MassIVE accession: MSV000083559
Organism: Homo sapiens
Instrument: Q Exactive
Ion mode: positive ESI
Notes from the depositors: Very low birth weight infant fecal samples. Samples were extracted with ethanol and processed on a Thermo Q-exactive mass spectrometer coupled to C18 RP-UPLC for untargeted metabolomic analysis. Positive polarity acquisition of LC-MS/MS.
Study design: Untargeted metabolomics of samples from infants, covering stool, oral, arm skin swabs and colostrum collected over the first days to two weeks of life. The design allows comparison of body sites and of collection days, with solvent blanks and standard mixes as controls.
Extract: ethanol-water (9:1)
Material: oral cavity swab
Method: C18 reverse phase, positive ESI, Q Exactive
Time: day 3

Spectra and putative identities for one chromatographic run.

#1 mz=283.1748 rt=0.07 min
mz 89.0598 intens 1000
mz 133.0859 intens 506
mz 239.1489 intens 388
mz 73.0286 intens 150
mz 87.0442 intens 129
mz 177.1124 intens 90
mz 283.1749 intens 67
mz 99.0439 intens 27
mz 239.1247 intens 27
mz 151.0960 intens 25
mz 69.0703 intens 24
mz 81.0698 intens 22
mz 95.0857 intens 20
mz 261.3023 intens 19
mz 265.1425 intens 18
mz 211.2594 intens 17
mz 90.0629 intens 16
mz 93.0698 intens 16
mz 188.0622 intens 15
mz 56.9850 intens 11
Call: Formula C12H26O7, ion [M+H]+. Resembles Hexaethylene glycol (OCCOCCOCCOCCOCCOCCO) but not peak for peak; possibly an isomer. Belongs to Organic oxygen compounds > Organooxygen compounds.
Annotated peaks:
  283.1749: C12H27O7+ precursor
  239.1489: C10H23O6+ loss of C2H4O
  177.1124: C8H17O4+
  151.0960: C6H15O4+
  133.0859: C6H13O3+
  89.0598: C4H9O2+
  87.0442: C4H7O2+

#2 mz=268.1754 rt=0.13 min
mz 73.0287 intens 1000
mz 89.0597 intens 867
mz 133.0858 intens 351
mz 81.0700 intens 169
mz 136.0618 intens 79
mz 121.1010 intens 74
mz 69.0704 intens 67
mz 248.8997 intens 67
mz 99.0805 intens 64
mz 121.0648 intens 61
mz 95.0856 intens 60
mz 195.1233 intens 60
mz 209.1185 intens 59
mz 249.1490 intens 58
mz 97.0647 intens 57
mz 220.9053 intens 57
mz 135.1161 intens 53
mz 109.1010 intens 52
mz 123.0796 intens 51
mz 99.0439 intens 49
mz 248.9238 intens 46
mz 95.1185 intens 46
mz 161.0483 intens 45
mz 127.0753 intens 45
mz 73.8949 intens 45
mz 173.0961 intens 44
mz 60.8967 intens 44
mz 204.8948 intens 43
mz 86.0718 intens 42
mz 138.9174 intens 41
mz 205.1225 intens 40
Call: C11H26NO6+; most likely C11H22O6 as [M+NH4]+. No structure assigned.
Annotated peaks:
  195.1233: C8H19O5+ loss of C3H7NO
  135.1161: C10H15+
  133.0858: C6H13O3+
  127.0753: C7H11O2+
  123.0796: C8H11O+
  121.1010: C9H13+
  121.0648: C8H9O+
  109.1010: C8H13+
  99.0805: C6H11O+
  99.0439: C5H7O2+
  97.0647: C6H9O+
  95.0856: C7H11+
  89.0597: C4H9O2+
  81.0700: C6H9+
  73.0287: C3H5O2+
  69.0704: C5H9+
Chance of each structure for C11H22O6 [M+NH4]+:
  CCOCCOCCOCCOCCOC=O (in silico) (0.10)
  3-[2-[2-[2-(2-hydroxyethoxy)ethoxy]ethoxy]ethoxy]propanal, O=CCCOCCOCCOCCOCCO (0.09)
  2-[2-[2-[2-(oxiran-2-ylmethoxy)ethoxy]ethoxy]ethoxy]ethanol, OCCOCCOCCOCCOCC1CO1 (0.04)
  none of these (0.77)

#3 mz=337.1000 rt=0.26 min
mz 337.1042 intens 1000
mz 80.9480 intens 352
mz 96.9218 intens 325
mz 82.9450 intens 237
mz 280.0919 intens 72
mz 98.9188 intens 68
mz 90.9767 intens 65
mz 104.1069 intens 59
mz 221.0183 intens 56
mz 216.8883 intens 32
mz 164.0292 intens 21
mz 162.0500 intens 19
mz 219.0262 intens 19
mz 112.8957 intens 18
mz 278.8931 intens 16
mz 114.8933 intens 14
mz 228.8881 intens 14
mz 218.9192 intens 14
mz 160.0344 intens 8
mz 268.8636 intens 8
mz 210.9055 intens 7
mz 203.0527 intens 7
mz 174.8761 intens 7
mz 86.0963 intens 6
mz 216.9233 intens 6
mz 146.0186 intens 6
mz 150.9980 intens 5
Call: No confident match or formula.

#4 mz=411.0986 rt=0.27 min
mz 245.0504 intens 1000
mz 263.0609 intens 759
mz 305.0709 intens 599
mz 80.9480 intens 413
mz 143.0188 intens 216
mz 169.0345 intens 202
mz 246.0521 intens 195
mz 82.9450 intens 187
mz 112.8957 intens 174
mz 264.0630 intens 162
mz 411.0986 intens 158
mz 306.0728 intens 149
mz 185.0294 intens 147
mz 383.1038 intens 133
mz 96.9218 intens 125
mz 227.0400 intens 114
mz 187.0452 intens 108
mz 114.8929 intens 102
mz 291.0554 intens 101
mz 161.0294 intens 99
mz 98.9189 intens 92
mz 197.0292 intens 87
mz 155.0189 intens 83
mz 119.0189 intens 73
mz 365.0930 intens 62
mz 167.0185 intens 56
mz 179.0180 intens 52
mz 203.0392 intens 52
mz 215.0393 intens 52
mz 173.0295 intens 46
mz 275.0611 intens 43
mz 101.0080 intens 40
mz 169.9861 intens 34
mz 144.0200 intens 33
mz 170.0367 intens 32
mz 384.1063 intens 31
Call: Unassigned.

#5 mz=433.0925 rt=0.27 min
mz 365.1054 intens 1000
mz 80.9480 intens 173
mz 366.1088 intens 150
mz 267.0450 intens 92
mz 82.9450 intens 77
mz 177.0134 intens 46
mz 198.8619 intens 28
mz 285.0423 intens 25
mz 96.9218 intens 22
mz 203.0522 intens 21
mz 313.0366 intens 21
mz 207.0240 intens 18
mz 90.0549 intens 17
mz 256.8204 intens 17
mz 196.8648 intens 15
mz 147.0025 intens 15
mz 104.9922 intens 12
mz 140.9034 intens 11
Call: Unassigned.

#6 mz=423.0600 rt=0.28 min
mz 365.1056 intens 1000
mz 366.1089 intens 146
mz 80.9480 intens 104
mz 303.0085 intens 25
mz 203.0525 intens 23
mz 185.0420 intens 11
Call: No annotation.

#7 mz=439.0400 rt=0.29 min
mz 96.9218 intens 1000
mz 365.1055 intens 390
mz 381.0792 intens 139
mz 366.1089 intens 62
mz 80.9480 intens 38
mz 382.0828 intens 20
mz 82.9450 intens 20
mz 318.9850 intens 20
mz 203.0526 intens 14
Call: No annotation.

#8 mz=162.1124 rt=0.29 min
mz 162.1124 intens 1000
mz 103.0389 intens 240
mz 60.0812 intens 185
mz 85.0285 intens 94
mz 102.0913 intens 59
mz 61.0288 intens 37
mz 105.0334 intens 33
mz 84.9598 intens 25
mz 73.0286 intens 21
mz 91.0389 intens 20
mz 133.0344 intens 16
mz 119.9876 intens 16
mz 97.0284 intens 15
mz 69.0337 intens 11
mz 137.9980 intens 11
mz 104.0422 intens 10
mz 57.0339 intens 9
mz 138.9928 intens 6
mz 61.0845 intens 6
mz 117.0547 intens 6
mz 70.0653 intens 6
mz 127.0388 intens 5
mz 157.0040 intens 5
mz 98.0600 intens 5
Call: Ion formula C7H16NO3+; adduct and structure open.
Annotated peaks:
  162.1124: C7H16NO3+ precursor
  103.0389: C4H7O3+ loss of C3H9N
  102.0913: C5H12NO+ loss of C2H4O2
  91.0389: C3H7O3+ loss of C4H9N
  85.0285: C4H5O2+ loss of C3H11NO
  73.0286: C3H5O2+ loss of C4H11NO
  69.0337: C4H5O+ loss of C3H11NO2
  61.0288: C2H5O2+
  60.0812: C3H10N+

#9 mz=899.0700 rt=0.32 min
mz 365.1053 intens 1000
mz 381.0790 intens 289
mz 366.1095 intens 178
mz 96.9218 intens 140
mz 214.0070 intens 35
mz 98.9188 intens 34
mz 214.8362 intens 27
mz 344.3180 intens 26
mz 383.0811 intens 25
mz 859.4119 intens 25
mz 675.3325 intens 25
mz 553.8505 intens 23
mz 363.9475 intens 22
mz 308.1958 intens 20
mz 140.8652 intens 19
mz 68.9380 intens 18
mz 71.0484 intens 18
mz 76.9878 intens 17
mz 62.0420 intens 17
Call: No annotation.

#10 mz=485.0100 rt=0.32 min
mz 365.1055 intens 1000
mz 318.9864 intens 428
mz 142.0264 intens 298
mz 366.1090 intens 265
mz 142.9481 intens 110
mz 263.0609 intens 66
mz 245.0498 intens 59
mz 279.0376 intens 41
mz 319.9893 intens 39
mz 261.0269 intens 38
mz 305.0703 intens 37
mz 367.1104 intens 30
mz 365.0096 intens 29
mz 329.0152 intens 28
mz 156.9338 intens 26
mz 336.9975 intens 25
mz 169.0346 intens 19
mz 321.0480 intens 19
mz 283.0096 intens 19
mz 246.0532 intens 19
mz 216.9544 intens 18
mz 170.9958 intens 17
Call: No confident match or formula.

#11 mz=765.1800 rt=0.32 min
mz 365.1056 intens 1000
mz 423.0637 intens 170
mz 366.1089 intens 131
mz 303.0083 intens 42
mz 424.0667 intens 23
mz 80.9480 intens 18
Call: Unknown.

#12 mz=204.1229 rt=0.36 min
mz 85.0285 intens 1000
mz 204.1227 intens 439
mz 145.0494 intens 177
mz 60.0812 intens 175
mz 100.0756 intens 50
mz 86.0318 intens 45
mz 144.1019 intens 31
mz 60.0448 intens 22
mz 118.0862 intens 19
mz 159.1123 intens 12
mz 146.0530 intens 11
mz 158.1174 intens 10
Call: [M]+, C9H18NO4, CC(=O)OC(CC(=O)O)C[N+](C)(C)C, Acetylcarnitine [level 2] Lipid shorthand: CAR 2:0. Belongs to Lipids and lipid-like molecules > Fatty Acyls.
Annotated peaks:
  204.1227: C9H18NO4+ precursor
  145.0494: C6H9O4+ from *CC(CC(=O)O)OC(C)=O
  144.1019: C7H14NO2+ loss of C2H4O2
  85.0285: C4H5O2+ acylcarnitine marker
  60.0812: C3H10N+ protonated trimethylamine

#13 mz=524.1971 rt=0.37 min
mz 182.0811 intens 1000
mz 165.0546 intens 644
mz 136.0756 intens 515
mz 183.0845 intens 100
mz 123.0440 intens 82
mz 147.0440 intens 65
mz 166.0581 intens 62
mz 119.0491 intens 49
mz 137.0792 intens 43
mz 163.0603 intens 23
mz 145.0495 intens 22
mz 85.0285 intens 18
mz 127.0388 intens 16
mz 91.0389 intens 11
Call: Unassigned.

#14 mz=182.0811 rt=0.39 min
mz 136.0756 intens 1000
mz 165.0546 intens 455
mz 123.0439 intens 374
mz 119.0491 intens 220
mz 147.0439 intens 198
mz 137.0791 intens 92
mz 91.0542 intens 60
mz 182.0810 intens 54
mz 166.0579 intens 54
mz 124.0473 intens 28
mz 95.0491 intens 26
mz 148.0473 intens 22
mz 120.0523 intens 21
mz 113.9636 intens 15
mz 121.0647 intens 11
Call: Tyrosine, C9H11NO3, [M+H]+, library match (level 2). SMILES OC(=O)C(N)Cc1ccc(O)cc1. Belongs to Carboxylic acids and derivatives. Co-elutes with 13, which gives this ion as a fragment: possibly formed in the source.
Annotated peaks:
  182.0810: C9H12NO3+ precursor
  165.0546: C9H9O3+ loss of NH3
  147.0439: C9H7O2+ loss of H2O + NH3
  136.0756: C8H10NO+ loss of CH2O2
  123.0439: C7H7O2+ loss of C2H5NO
  121.0647: C8H9O+ loss of CH3NO2
  119.0491: C8H7O+ loss of CH5NO2
  95.0491: C6H7O+ loss of C3H5NO2
  91.0542: C7H7+ loss of C2H5NO3

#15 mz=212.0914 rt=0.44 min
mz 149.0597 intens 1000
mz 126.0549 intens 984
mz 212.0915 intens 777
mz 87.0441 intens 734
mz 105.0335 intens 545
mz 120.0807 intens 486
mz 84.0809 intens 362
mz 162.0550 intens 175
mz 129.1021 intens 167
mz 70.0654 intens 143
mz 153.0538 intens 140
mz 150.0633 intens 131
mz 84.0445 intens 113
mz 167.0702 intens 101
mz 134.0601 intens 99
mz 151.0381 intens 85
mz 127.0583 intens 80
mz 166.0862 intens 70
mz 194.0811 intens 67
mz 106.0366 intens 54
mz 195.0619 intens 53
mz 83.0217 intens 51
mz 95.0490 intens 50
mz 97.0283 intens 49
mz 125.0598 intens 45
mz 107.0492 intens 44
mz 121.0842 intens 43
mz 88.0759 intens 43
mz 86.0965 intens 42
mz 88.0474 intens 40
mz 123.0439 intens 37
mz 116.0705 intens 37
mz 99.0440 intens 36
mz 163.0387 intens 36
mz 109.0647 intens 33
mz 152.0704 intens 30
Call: Ion formula C10H14NO4+; adduct and structure open.
Annotated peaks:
  212.0915: C10H14NO4+ precursor
  194.0811: C10H12NO3+ loss of H2O
  167.0702: C9H11O3+ loss of CH3NO
  166.0862: C9H12NO2+ loss of CH2O2
  162.0550: C9H8NO2+ loss of CH6O2
  153.0538: C8H9O3+ loss of C2H5NO
  151.0381: C8H7O3+ loss of C2H7NO
  149.0597: C9H9O2+ loss of CH5NO2
  134.0601: C8H8NO+ loss of C2H6O3
  126.0549: C6H8NO2+ loss of C4H6O2
  125.0598: C7H9O2+ loss of C3H5NO2
  120.0807: C8H10N+ loss of C2H4O4
  107.0492: C7H7O+
  105.0335: C7H5O+
  97.0283: C5H5O2+
  95.0490: C6H7O+
  88.0759: C4H10NO+
  87.0441: C4H7O2+
  84.0809: C5H10N+
  84.0445: C4H6NO+
  70.0654: C4H8N+
Chance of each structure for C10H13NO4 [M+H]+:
  4-(3-hydroxy-2-methyl-4-oxo-1-pyridinyl)butanoic acid, Cc1c(O)c(=O)ccn1CCCC(=O)O (0.25)
  none of these (0.75)

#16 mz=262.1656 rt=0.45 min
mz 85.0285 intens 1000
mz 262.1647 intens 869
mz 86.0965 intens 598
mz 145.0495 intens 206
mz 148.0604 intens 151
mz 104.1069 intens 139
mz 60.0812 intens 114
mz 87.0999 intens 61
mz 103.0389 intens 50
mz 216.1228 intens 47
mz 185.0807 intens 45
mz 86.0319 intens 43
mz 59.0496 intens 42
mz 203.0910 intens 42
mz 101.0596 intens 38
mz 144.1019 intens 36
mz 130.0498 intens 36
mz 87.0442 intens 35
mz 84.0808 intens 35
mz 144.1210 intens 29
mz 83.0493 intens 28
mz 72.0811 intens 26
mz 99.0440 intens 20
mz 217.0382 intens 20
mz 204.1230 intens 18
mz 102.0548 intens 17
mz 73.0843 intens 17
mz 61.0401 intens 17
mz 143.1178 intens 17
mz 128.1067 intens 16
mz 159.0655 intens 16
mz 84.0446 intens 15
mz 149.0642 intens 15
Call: Fragments are those of a acylcarnitine. Mass fits CAR 5:0;O, C12H23NO5, as [M+H]+.
Annotated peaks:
  262.1647: C12H24NO5+ precursor
  216.1228: C10H18NO4+ loss of C2H6O
  203.0910: C9H15O5+ loss of C3H9N
  185.0807: C9H13O4+ loss of C3H11NO
  148.0604: C5H10NO4+
  145.0495: C6H9O4+
  104.1069: C5H14NO+
  103.0389: C4H7O3+
  86.0965: C5H12N+
  85.0285: C4H5O2+
  60.0812: C3H10N+
  59.0496: C3H7O+

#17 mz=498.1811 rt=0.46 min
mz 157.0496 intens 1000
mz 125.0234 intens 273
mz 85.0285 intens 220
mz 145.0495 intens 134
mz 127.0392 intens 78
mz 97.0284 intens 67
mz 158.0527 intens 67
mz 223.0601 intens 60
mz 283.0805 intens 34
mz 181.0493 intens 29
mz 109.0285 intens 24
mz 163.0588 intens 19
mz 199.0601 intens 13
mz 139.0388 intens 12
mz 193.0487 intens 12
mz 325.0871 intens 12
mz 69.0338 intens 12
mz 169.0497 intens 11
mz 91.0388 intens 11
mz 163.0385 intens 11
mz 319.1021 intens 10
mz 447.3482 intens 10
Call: Level 3: related to the [M+NH4]+ ion of Orcinol gentiobioside, Cc1cc(O)cc(OC2OC(COC3OC(CO)C(O)C(O)C3O)C(O)C(O)C2O)c1, with +O2 (+31.9898 Da). So [M+NH4]+ of C19H28O14. Suggests two more oxygens. The link is tentative.
Annotated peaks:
  319.1021: C13H19O9+
  223.0601: C11H11O5+
  199.0601: C9H11O5+
  181.0493: C9H9O4+
  157.0496: C7H9O4+
  145.0495: C6H9O4+
  139.0388: C7H7O3+
  127.0392: C6H7O3+
  109.0285: C6H5O2+
  97.0284: C5H5O2+
  85.0285: C4H5O2+
  69.0338: C4H5O+

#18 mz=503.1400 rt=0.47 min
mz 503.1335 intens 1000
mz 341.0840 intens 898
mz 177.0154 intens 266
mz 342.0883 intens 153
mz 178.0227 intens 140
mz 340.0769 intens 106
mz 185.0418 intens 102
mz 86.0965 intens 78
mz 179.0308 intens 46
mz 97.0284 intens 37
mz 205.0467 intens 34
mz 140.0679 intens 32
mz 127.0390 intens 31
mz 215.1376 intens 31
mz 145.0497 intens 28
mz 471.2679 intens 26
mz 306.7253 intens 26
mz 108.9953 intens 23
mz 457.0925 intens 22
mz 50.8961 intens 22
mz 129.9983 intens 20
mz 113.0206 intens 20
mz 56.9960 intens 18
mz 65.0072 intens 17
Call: Not annotated.
